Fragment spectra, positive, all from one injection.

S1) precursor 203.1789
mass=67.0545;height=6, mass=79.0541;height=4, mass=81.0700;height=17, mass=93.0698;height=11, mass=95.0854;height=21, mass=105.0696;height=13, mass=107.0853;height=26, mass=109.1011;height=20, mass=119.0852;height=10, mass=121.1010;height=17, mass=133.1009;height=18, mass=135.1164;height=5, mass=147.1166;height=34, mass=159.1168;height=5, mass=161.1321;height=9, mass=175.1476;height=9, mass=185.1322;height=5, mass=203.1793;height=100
The ion is C15H23+. Estimated probability 1.00. Elutes at 346 s.
Annotated peaks: 203.1793: C15H23+ precursor | 175.1476: C13H19+ (C2H4 lost) | 161.1321: C12H17+ (C3H6 lost) | 159.1168: C12H15+ (C3H8 lost) | 147.1166: C11H15+ (C4H8 lost) | 135.1164: C10H15+ (C5H8 lost) | 133.1009: C10H13+ (C5H10 lost) | 121.1010: C9H13+ (C6H10 lost) | 119.0852: C9H11+ (C6H12 lost) | 109.1011: C8H13+ (C7H10 lost) | 107.0853: C8H11+ (C7H12 lost) | 105.0696: C8H9+ (C7H14 lost) | 95.0854: C7H11+ | 93.0698: C7H9+ | 81.0700: C6H9+ | 79.0541: C6H7+ | 67.0545: C5H7+

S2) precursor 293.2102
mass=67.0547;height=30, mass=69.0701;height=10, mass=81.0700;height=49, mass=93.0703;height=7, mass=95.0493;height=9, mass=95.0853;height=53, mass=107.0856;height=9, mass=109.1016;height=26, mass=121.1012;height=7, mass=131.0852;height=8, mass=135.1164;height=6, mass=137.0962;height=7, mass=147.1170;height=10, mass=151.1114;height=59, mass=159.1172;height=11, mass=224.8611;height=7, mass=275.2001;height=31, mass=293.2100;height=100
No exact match. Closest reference: FA 18:3 ([M+H]+ 279.2319), shifted by +13.9793 (+O -H2). Formula C18H28O3, [M+H]+. Treat the relationship as a lead only. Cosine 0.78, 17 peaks. Elutes at 350 s.
Annotated peaks: 293.2100: C18H29O3+ precursor | 275.2001: C18H27O2+ (H2O lost) | 159.1172: C12H15+ | 151.1114: C10H15O+ | 147.1170: C11H15+ | 137.0962: C9H13O+ | 135.1164: C10H15+ | 131.0852: C10H11+ | 121.1012: C9H13+ | 109.1016: C8H13+ | 107.0856: C8H11+ | 95.0853: C7H11+ | 95.0493: C6H7O+ | 93.0703: C7H9+ | 81.0700: C6H9+ | 69.0701: C5H9+ | 67.0547: C5H7+

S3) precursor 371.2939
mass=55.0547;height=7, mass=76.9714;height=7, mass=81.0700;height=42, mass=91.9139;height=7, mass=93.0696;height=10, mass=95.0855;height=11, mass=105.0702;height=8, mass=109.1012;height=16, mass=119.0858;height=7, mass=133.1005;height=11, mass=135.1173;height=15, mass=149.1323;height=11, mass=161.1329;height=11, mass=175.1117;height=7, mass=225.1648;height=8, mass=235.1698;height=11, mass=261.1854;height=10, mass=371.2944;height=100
The ion is C25H39O2+. Estimated probability 0.95. Elutes at 403 s.
Ranked candidates: Methyl Deoxycholate, COC(=O)CCC(C)C1CCC2C3CCC4CC(O)CCC4(C)C3CC(O)C12C as [M+H-2H2O]+ 0.06 | COC(=O)CCC(C)C1CCC2C3CC=C4C=CCCC4(C)C3CCC12C as [M+H]+ 0.04 | COC(=O)CCC(C)C1CCC2C3CCC4C=CCCC4(C)C3CC(O)C12C as [M+H-H2O]+ 0.04 | none of these 0.86
Annotated peaks: 371.2944: C25H39O2+ precursor | 261.1854: C17H25O2+ | 235.1698: C15H23O2+ | 175.1117: C12H15O+ | 161.1329: C12H17+ | 149.1323: C11H17+ | 135.1173: C10H15+ | 133.1005: C10H13+ | 119.0858: C9H11+ | 109.1012: C8H13+ | 105.0702: C8H9+ | 95.0855: C7H11+ | 93.0696: C7H9+ | 81.0700: C6H9+ | 55.0547: C4H7+

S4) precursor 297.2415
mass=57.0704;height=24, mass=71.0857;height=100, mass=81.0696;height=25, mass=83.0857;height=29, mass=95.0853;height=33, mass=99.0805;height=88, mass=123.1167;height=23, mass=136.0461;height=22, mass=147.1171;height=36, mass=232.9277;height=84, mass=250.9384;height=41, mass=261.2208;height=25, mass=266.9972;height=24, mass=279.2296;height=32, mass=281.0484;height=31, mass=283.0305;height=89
The ion is C18H33O3+. Estimated probability 1.00. Elutes at 405 s.
Annotated peaks: 261.2208: C18H29O+ (2 H2O lost) | 147.1171: C11H15+ | 123.1167: C9H15+ | 99.0805: C6H11O+ | 95.0853: C7H11+ | 83.0857: C6H11+ | 81.0696: C6H9+ | 71.0857: C5H11+ | 57.0704: C4H9+

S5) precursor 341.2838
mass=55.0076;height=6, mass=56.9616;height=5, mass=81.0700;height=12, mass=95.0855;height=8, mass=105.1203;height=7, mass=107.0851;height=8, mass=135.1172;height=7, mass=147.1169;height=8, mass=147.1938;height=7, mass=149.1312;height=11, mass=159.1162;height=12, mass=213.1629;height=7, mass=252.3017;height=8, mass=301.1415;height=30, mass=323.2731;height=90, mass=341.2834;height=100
The ion is C24H37O+. Estimated probability 0.99. Elutes at 405 s.
Ranked candidates: C#CCC(C)C1CCC2C3CC=C4CC(O)CCC4(C)C3CCC12C as [M+H]+ 0.06 | CC(CCCO)C1CCC2C3C(=O)CC4CC(O)CCC4(C)C3CCC12C as [M+H-2H2O]+ 0.06 | Lithocholic acid, CC(CCC(=O)O)C1CCC2C3CCC4CC(O)CCC4(C)C3CCC12C as [M+H-2H2O]+ 0.05 | none of these 0.83
Annotated peaks: 341.2834: C24H37O+ precursor | 323.2731: C24H35+ (H2O lost) | 213.1629: C16H21+ | 159.1162: C12H15+ | 147.1169: C11H15+ | 135.1172: C10H15+ | 107.0851: C8H11+ | 95.0855: C7H11+ | 81.0700: C6H9+

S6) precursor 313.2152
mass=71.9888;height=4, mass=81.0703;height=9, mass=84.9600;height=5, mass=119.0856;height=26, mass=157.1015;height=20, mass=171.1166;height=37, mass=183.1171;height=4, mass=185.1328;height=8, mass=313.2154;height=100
The ion is C21H29O2+. Estimated probability 0.98. Elutes at 348 s.
Annotated peaks: 313.2154: C21H29O2+ precursor | 185.1328: C14H17+ | 183.1171: C14H15+ | 171.1166: C13H15+ | 157.1015: C12H13+ | 119.0856: C9H11+ | 81.0703: C6H9+

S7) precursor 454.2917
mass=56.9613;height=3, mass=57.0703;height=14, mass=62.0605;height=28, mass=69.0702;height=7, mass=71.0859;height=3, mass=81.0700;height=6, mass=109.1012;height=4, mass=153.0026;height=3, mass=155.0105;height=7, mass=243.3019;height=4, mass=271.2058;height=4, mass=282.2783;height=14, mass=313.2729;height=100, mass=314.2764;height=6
Fragments are those of a lysophosphatidylethanolamine. Mass fits LPE 16:0, C21H44NO7P, as [M+H]+. Branching and the place of the chain on the backbone are not determined. Elutes at 372 s.
Annotated peaks: 313.2729: C19H37O3+ | 282.2783: C18H36NO+ | 271.2058: C19H27O+ | 155.0105: C3H8O5P+ | 81.0700: C6H9+ | 69.0702: C5H9+ | 62.0605: C2H8NO+ | 57.0703: C4H9+

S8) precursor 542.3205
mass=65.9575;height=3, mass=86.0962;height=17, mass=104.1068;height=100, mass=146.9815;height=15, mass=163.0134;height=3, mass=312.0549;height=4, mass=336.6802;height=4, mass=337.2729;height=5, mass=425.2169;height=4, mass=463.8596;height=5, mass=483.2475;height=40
Ion C26H50NNaO7P+, likely [M+Na]+ of C26H50NO7P; structure open. Estimated probability 0.99. Elutes at 362 s.
Annotated peaks: 483.2475: C23H41NaO7P+ (C3H9N lost) | 337.2729: C21H37O3+ | 146.9815: C2H5NaO4P+ | 104.1068: C5H14NO+ | 86.0962: C5H12N+

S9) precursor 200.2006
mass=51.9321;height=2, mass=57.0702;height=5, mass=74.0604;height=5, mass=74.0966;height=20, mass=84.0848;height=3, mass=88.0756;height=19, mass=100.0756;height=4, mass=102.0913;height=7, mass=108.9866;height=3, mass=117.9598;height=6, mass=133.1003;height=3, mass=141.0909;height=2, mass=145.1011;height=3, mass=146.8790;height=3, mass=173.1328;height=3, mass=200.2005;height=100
Ion C12H26NO+, likely [M+H]+ of C12H25NO; structure open. Class: Fatty Acyls. Estimated probability 0.95. Elutes at 359 s.
Ranked candidates for C12H25NO [M+H]+: N,N-diethyloctanamide, CCCCCCCC(=O)N(CC)CC 0.09 | Dodecanamide, CCCCCCCCCCCC(N)=O 0.07 | none of these 0.84
Annotated peaks: 200.2005: C12H26NO+ precursor | 102.0913: C5H12NO+ (C7H14 lost) | 100.0756: C5H10NO+ | 88.0756: C4H10NO+ | 74.0966: C4H12N+ | 74.0604: C3H8NO+ | 57.0702: C4H9+

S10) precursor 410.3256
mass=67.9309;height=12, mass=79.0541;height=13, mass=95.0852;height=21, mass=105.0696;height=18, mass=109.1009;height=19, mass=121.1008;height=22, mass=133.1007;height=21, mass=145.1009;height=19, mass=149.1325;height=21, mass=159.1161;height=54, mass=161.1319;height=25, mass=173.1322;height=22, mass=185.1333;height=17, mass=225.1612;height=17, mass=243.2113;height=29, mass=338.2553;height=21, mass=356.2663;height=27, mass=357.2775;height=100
The ion is C24H44NO4+. Estimated probability 0.99. Elutes at 346 s.
Annotated peaks: 357.2775: C24H37O2+ (2 H2O + NH3 lost) | 173.1322: C13H17+ | 161.1319: C12H17+ | 159.1161: C12H15+ | 149.1325: C11H17+ | 145.1009: C11H13+ | 133.1007: C10H13+ | 121.1008: C9H13+ | 109.1009: C8H13+ | 105.0696: C8H9+ | 95.0852: C7H11+ | 79.0541: C6H7+

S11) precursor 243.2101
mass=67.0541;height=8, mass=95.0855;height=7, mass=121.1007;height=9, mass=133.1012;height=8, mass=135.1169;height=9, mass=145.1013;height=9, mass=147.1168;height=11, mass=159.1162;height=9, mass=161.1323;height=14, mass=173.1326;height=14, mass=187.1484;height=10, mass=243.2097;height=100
The ion is C18H27+. Estimated probability 1.00. Elutes at 374 s.
Annotated peaks: 243.2097: C18H27+ precursor | 187.1484: C14H19+ (C4H8 lost) | 173.1326: C13H17+ (C5H10 lost) | 161.1323: C12H17+ (C6H10 lost) | 159.1162: C12H15+ (C6H12 lost) | 147.1168: C11H15+ (C7H12 lost) | 145.1013: C11H13+ (C7H14 lost) | 135.1169: C10H15+ | 133.1012: C10H13+ | 121.1007: C9H13+ | 95.0855: C7H11+ | 67.0541: C5H7+

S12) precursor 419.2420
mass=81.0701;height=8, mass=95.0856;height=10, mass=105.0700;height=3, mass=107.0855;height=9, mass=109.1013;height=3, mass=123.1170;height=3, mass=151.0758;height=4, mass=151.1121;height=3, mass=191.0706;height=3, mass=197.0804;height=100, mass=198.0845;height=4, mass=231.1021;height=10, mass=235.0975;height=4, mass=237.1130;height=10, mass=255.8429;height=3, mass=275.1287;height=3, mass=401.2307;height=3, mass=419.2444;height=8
The ion is C24H35O6+. Class: Prenol lipids. Estimated probability 1.00. Elutes at 400 s.
Annotated peaks: 419.2444: C24H35O6+ precursor | 237.1130: C13H17O4+ | 231.1021: C14H15O3+ | 197.0804: C10H13O4+ | 107.0855: C8H11+ | 95.0856: C7H11+ | 81.0701: C6H9+

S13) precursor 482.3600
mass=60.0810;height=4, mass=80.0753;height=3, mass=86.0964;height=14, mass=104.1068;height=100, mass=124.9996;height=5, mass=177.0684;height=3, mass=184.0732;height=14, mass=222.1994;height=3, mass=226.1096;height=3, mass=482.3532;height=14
C24H52NO6P, seen as [M+H]+: LPC O-16:0. Branching and the place of the chain on the backbone are not determined. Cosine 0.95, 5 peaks. Elutes at 386 s.
Annotated peaks: 184.0732: C5H15NO4P+ | 124.9996: C2H6O4P+ | 104.1068: C5H14NO+ | 86.0964: C5H12N+ | 60.0810: C3H10N+

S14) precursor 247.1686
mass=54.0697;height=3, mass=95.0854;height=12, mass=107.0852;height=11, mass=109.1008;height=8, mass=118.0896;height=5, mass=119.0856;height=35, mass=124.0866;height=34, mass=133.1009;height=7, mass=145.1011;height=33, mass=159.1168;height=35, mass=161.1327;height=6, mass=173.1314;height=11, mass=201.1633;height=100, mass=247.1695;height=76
The ion is C16H23O2+. Estimated probability 1.00. Elutes at 389 s.
Annotated peaks: 247.1695: C16H23O2+ precursor | 201.1633: C15H21+ (CH2O2 lost) | 173.1314: C13H17+ (C3H6O2 lost) | 161.1327: C12H17+ (C4H6O2 lost) | 159.1168: C12H15+ (C4H8O2 lost) | 145.1011: C11H13+ | 133.1009: C10H13+ | 119.0856: C9H11+ | 109.1008: C8H13+ | 107.0852: C8H11+ | 95.0854: C7H11+

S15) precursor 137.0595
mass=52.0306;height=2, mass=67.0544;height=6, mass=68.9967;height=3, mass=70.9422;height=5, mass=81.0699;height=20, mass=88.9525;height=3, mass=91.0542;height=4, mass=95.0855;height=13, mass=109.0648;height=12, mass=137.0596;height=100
The ion is C8H9O2+. Estimated probability 1.00. Elutes at 358 s.
Annotated peaks: 137.0596: C8H9O2+ precursor | 109.0648: C7H9O+ (CO lost) | 91.0542: C7H7+ (CH2O2 lost) | 81.0699: C6H9+ (C2O2 lost) | 68.9967: C3HO2+ (C5H8 lost) | 67.0544: C5H7+ (C3H2O2 lost)

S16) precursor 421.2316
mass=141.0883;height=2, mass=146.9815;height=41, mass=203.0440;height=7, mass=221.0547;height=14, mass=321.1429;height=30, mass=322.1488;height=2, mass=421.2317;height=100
Ion C18H39NaO7P+, likely [M+Na]+ of C18H39O7P; structure open. Class: Organic phosphoric acids and derivatives. Estimated probability 1.00. Elutes at 393 s.
Ranked candidates for C18H39O7P [M+Na]+: Tri(butoxyethyl)phosphate, CCCCOCCOP(=O)(OCCOCCCC)OCCOCCCC 0.17 | none of these 0.83
Annotated peaks: 421.2317: C18H39NaO7P+ precursor | 321.1429: C12H27NaO6P+ | 221.0547: C6H15NaO5P+ | 203.0440: C6H13NaO4P+ | 146.9815: C2H5NaO4P+ | 141.0883: C6H14NaO2+

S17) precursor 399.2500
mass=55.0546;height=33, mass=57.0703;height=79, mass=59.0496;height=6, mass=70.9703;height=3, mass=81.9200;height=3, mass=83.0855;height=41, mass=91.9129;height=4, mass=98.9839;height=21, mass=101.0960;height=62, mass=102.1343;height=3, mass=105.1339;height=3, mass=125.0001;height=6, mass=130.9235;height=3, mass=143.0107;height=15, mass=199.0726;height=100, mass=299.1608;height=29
[M+H]+ of C18H39O7P: Tri(butoxyethyl)phosphate, CCCCOCCOP(=O)(OCCOCCCC)OCCOCCCC. Class: Organic phosphoric acids and derivatives. Estimated probability 0.97. Elutes at 391 s.
Ranked candidates for C18H39O7P [M+H]+: Tri(butoxyethyl)phosphate, CCCCOCCOP(=O)(OCCOCCCC)OCCOCCCC 0.97 | none of these 0.03
Annotated peaks: 299.1608: C12H28O6P+ from *OP(=O)(OCCOCCCC)OCCOCCCC | 199.0726: C6H16O5P+ | 143.0107: C2H8O5P+ | 125.0001: C2H6O4P+ | 101.0960: C6H13O+ from *CCOCCCC | 98.9839: H4O4P+ | 83.0855: C6H11+ | 59.0496: C3H7O+ | 57.0703: C4H9+ from *CCCC | 55.0546: C4H7+

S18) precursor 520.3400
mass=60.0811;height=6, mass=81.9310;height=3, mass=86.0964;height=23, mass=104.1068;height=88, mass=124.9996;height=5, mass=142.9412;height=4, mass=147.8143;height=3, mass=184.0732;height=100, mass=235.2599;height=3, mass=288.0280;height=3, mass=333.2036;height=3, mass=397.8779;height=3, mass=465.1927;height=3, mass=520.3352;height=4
Level 3: LPC 18:2 | C26H50NO7P | [M+H]+. Double-bond position and branching are not determined. Elutes at 361 s.
Annotated peaks: 520.3352: C26H51NO7P+ precursor | 184.0732: C5H15NO4P+ | 124.9996: C2H6O4P+ | 104.1068: C5H14NO+ | 86.0964: C5H12N+ | 60.0811: C3H10N+

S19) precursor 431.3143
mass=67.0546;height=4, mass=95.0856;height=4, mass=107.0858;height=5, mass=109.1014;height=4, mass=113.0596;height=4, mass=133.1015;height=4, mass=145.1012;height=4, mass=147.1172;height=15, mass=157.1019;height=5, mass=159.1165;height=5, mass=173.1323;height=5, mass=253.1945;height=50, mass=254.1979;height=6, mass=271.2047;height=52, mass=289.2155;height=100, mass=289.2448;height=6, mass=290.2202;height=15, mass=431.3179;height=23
Ion C27H43O4+, likely [M+H]+ of C27H42O4; structure open. Estimated probability 0.93. Elutes at 349 s.
Ranked candidates for C27H42O4 [M+H]+: 1beta-Hydroxycrabbogenin, C=C1CCC2(OC1)OC1CC3C4CCC5CC(O)CC(O)C5(C)C4CCC3(C)C1C2C 0.13 | none of these 0.87
Annotated peaks: 431.3179: C27H43O4+ precursor | 289.2155: C19H29O2+ | 271.2047: C19H27O+ | 253.1945: C19H25+ | 173.1323: C13H17+ | 159.1165: C12H15+ | 157.1019: C12H13+ | 147.1172: C11H15+ | 145.1012: C11H13+ | 133.1015: C10H13+ | 113.0596: C6H9O2+ | 109.1014: C8H13+ | 107.0858: C8H11+ | 95.0856: C7H11+ | 67.0546: C5H7+

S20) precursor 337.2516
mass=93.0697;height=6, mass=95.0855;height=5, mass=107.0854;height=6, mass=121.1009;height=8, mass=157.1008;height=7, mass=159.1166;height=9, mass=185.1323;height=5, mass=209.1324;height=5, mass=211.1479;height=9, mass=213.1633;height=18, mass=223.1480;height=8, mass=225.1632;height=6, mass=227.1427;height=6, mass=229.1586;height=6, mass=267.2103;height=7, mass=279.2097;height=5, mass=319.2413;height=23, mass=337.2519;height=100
The ion is C24H33O+. Estimated probability 0.99. Elutes at 348 s.
Annotated peaks: 337.2519: C24H33O+ precursor | 319.2413: C24H31+ (H2O lost) | 279.2097: C21H27+ (C3H6O lost) | 267.2103: C20H27+ (C4H6O lost) | 229.1586: C16H21O+ | 227.1427: C16H19O+ | 225.1632: C17H21+ | 223.1480: C17H19+ | 213.1633: C16H21+ | 211.1479: C16H19+ | 209.1324: C16H17+ | 185.1323: C14H17+ | 159.1166: C12H15+ | 157.1008: C12H13+ | 121.1009: C9H13+ | 107.0854: C8H11+ | 95.0855: C7H11+ | 93.0697: C7H9+

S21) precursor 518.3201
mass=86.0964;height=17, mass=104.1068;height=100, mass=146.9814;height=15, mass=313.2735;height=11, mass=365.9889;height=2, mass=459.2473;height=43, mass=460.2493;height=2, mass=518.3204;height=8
Lipid LPC 16:0 (C24H50NO7P, [M+Na]+), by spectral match. The spectrum gives chain length, not branching or attachment site. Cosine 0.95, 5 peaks. Elutes at 375 s.
Annotated peaks: 518.3204: C24H50NNaO7P+ precursor | 459.2473: C21H41NaO7P+ (C3H9N lost) | 313.2735: C19H37O3+ | 146.9814: C2H5NaO4P+ | 104.1068: C5H14NO+ | 86.0964: C5H12N+

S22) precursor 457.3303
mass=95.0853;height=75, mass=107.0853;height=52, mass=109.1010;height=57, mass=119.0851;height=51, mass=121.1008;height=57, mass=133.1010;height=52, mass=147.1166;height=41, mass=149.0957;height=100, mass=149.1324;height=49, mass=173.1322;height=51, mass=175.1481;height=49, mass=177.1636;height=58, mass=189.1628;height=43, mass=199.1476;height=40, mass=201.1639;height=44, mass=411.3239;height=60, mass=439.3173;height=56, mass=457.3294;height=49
Level 3: related to the [M+H]+ ion of Betulonic acid, C=C(C)C1CCC2(C(=O)O)CCC3(C)C(CCC4C5(C)CCC(=O)C(C)(C)C5CCC43C)C12, with +O -CH2 (+1.9793 Da). Formula C29H44O4, [M+H]+. The formula is firmer than the structure. Elutes at 382 s.
Annotated peaks: 457.3294: C29H45O4+ precursor | 411.3239: C28H43O2+ (CH2O2 lost) | 201.1639: C15H21+ | 189.1628: C14H21+ | 177.1636: C13H21+ | 175.1481: C13H19+ | 173.1322: C13H17+ | 149.1324: C11H17+ | 149.0957: C10H13O+ | 147.1166: C11H15+ | 133.1010: C10H13+ | 121.1008: C9H13+ | 119.0851: C9H11+ | 109.1010: C8H13+ | 107.0853: C8H11+ | 95.0853: C7H11+

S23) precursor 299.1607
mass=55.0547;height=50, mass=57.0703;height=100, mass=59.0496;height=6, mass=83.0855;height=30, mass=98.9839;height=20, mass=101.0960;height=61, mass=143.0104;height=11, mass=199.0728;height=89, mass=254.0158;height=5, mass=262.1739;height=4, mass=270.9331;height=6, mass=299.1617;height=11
[M+H]+, C12H27O6P, CCCCOCCOP(=O)(O)OCCOCCCC, Bis(2-butoxyethyl) hydrogen phosphate [level 2]. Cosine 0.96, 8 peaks. Co-elutes with S17, which gives this ion as a fragment: possibly formed in the source. Elutes at 394 s.
Annotated peaks: 299.1617: C12H28O6P+ precursor | 199.0728: C6H16O5P+ from *OP(=O)(O)OCCOCCCC | 143.0104: C2H8O5P+ | 101.0960: C6H13O+ from *CCOCCCC | 98.9839: H4O4P+ | 83.0855: C6H11+ | 59.0496: C3H7O+ | 57.0703: C4H9+ from *CCCC | 55.0547: C4H7+

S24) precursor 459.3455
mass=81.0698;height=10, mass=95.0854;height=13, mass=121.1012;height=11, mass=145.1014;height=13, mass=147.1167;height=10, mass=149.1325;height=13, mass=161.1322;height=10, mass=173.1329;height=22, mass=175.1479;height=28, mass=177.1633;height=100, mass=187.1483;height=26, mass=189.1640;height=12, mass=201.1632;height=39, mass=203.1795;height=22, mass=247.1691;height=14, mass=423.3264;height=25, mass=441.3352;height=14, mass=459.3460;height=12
Ion C29H47O4+, likely [M+H]+ of C29H46O4; structure open. Class: Prenol lipids. Estimated probability 0.95. Elutes at 387 s.
Annotated peaks: 459.3460: C29H47O4+ precursor | 441.3352: C29H45O3+ (H2O lost) | 423.3264: C29H43O2+ (2 H2O lost) | 247.1691: C16H23O2+ | 203.1795: C15H23+ | 201.1632: C15H21+ | 189.1640: C14H21+ | 187.1483: C14H19+ | 177.1633: C13H21+ | 175.1479: C13H19+ | 173.1329: C13H17+ | 161.1322: C12H17+ | 149.1325: C11H17+ | 147.1167: C11H15+ | 145.1014: C11H13+ | 121.1012: C9H13+ | 95.0854: C7H11+ | 81.0698: C6H9+

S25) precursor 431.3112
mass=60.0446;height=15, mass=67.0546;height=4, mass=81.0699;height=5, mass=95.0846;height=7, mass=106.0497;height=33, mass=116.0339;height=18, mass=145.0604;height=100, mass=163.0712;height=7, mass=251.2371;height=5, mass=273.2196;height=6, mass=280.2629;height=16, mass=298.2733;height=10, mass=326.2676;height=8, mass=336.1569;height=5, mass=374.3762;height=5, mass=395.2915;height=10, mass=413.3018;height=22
Ion C22H43N2O6+, likely [M+H]+ of C22H42N2O6; structure open. Class: Carboxylic acids and derivatives. Estimated probability 0.98. Elutes at 379 s.
Ranked candidates for C22H42N2O6 [M+H]+: N-3-hydroxy-13-methyl-hexadecanoyl glycyl-serine, CC(C)CCCCCCCCCCCC(O)CC(=O)NCC(=O)NC(CO)C(=O)O 0.30 | CCCCCCCCCCCCCCC(O)CC(=O)NCC(=O)NC(CO)C(=O)O (in silico) 0.03 | CCCC(C)CCCCCCCCCC(O)CC(=O)NCC(=O)NC(CO)C(=O)O 0.03 | none of these 0.64
Annotated peaks: 413.3018: C22H41N2O5+ (H2O lost) | 395.2915: C22H39N2O4+ (2 H2O lost) | 326.2676: C19H36NO3+ | 298.2733: C18H36NO2+ | 280.2629: C18H34NO+ | 273.2196: C19H29O+ | 251.2371: C17H31O+ | 163.0712: C5H11N2O4+ | 145.0604: C5H9N2O3+ | 116.0339: C4H6NO3+ | 106.0497: C3H8NO3+ | 95.0846: C7H11+ | 81.0699: C6H9+ | 60.0446: C2H6NO+

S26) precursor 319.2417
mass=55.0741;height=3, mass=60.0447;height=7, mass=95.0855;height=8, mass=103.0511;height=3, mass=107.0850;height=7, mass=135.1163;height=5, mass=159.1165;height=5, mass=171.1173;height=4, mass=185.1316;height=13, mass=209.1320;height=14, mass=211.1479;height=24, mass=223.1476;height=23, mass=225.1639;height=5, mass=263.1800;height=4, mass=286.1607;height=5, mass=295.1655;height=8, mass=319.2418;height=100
The ion is C24H31+. Estimated probability 0.93. Elutes at 349 s.
Annotated peaks: 319.2418: C24H31+ precursor | 263.1800: C20H23+ (C4H8 lost) | 225.1639: C17H21+ (C7H10 lost) | 223.1476: C17H19+ (C7H12 lost) | 211.1479: C16H19+ | 209.1320: C16H17+ | 185.1316: C14H17+ | 171.1173: C13H15+ | 159.1165: C12H15+ | 135.1163: C10H15+ | 107.0850: C8H11+ | 95.0855: C7H11+

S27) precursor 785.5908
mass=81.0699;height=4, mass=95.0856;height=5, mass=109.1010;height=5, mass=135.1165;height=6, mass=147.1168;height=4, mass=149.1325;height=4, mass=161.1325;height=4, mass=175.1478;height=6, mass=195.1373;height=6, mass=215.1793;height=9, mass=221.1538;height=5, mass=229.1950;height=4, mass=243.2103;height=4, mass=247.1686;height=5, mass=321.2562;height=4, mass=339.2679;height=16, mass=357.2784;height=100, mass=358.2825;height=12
The ion is C48H81O8+. Class: Steroids and steroid derivatives. Estimated probability 1.00. Elutes at 346 s.
Ranked candidates for C24H40O4 [2M+H]+: Deoxycholic acid, CC(CCC(=O)O)C1CCC2C3CCC4CC(O)CCC4(C)C3CC(O)C12C 0.30 | ChenoDeoxyCholic acid, CC(CCC(=O)O)C1CCC2C3C(O)CC4CC(O)CCC4(C)C3CCC12C 0.13 | Hyodeoxycholic acid, CC(CCC(=O)O)C1CCC2C3CC(O)C4CC(O)CCC4(C)C3CCC12C 0.05 | CC(CCC(=O)O)C1CCC2C3CCC4CC(O)CCC4(C)C3C(O)CC12C 0.04 | 1beta,3alpha-Dihydroxy-5beta-cholan-24-oic Acid, CC(CCC(=O)O)C1CCC2C3CCC4CC(O)CC(O)C4(C)C3CCC12C 0.03 | none of these 0.45
Annotated peaks: 357.2784: C24H37O2+ | 339.2679: C24H35O+ | 321.2562: C24H33+ | 247.1686: C16H23O2+ | 243.2103: C18H27+ | 221.1538: C14H21O2+ | 215.1793: C16H23+ | 195.1373: C12H19O2+ | 175.1478: C13H19+ | 161.1325: C12H17+ | 149.1325: C11H17+ | 135.1165: C10H15+ | 109.1010: C8H13+ | 95.0856: C7H11+

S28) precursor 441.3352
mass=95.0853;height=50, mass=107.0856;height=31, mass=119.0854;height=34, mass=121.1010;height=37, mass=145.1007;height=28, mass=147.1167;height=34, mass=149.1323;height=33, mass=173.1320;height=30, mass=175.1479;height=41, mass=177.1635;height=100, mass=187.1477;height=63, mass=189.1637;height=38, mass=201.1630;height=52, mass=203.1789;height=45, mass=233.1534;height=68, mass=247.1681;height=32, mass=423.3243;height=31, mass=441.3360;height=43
The ion is C29H45O3+. Class: Prenol lipids. Estimated probability 1.00. Elutes at 388 s.
Annotated peaks: 441.3360: C29H45O3+ precursor | 423.3243: C29H43O2+ (H2O lost) | 247.1681: C16H23O2+ | 233.1534: C15H21O2+ | 203.1789: C15H23+ | 201.1630: C15H21+ | 189.1637: C14H21+ | 187.1477: C14H19+ | 177.1635: C13H21+ | 175.1479: C13H19+ | 173.1320: C13H17+ | 149.1323: C11H17+ | 147.1167: C11H15+ | 145.1007: C11H13+ | 121.1010: C9H13+ | 119.0854: C9H11+ | 107.0856: C8H11+ | 95.0853: C7H11+

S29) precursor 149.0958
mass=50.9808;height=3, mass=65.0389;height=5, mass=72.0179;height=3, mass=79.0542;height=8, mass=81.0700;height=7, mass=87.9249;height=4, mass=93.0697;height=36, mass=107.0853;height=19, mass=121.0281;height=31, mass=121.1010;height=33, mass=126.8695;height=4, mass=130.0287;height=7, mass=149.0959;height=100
The ion is C10H13O+. Estimated probability 1.00. Elutes at 401 s.
Annotated peaks: 149.0959: C10H13O+ precursor | 121.1010: C9H13+ (CO lost) | 107.0853: C8H11+ (C2H2O lost) | 93.0697: C7H9+ (C3H4O lost) | 81.0700: C6H9+ (C4H4O lost) | 79.0542: C6H7+ (C4H6O lost) | 65.0389: C5H5+ (C5H8O lost)

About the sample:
Organism: Mus musculus
Instrument: Q Exactive
Study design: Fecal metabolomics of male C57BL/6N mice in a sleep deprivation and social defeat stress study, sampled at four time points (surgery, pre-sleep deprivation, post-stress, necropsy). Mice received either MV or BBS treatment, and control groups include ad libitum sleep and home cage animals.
Strain: C57BL/6N
Extract: methanol-water (1:1)
Latitude and longitude as deposited: 42.06 N, 87.67 W
Method: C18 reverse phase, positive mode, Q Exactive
Material: stool
Treatment: BBS (control)
Sleep: ad libitum
Time: necropsy
Data set: ONR Primary - Stool
Keywords: sleep, GNPS, ONR, Stool, Metabolomics
MassIVE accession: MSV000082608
